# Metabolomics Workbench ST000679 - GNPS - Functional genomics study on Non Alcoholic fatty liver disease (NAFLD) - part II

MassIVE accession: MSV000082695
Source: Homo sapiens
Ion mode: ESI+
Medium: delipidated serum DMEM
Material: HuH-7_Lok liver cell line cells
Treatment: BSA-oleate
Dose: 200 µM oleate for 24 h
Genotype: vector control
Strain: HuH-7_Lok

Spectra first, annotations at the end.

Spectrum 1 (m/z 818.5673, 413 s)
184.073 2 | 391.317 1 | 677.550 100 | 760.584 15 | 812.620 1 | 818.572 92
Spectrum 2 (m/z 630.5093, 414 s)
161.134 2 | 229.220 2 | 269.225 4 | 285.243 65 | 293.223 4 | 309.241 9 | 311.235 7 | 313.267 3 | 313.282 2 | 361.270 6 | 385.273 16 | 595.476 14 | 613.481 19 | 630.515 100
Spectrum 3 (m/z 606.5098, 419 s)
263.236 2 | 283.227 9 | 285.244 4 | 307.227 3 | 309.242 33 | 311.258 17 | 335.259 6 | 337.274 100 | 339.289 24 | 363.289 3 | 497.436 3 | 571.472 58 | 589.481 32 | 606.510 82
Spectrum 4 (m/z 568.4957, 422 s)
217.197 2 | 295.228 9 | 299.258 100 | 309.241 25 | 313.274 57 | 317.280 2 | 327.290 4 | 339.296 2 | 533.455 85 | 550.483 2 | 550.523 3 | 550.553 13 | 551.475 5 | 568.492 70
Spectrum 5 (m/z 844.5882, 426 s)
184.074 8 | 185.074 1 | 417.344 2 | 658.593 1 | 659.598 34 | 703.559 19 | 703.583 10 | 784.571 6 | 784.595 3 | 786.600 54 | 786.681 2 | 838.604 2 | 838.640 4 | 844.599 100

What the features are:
1 (818.5673): [M+H]+ of PE 42:7, C47H80NO8P (rule-based lipid annotation).
Peak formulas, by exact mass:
  677.550: C45H73O4+
  818.572: C47H81NO8P+ precursor
2 (630.5093): Head-group and chain ions give diacylglycerol: DG 14:0_22:6, C39H64O5, [M+NH4]+.
Peak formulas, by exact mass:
  269.225: C20H29+
  285.243: C17H33O3+
  309.241: C19H33O3+
  311.235: C22H31O+
  385.273: C25H37O3+
  595.476: C39H63O4+
  613.481: C39H65O5+
  630.515: C39H68NO5+ precursor
3 (606.5098): Lipid: DG 16:2_18:2 (C37H64O5, [M+NH4]+).
Peak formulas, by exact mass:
  283.227: C17H31O3+
  285.244: C17H33O3+
  309.242: C19H33O3+
  311.258: C19H35O3+
  335.259: C21H35O3+
  337.274: C21H37O3+
  339.289: C21H39O3+
  571.472: C37H63O4+
  589.481: C37H65O5+
  606.510: C37H68NO5+ precursor
4 (568.4957): Fragments are those of a diacylglycerol. Mass fits DG 31:2, C34H62O5, as [M+NH4]+.
Peak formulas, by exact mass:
  295.228: C18H31O3+
  299.258: C18H35O3+
  309.241: C19H33O3+
  313.274: C19H37O3+
  327.290: C20H39O3+
  533.455: C34H61O4+
  568.492: C34H66NO5+ precursor
5 (844.5882): phosphatidylethanolamine; PE 44:8; C49H82NO8P; [M+H]+. Sum composition; the individual chains are not resolved.
Peak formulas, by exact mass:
  659.598: C43H79O4+
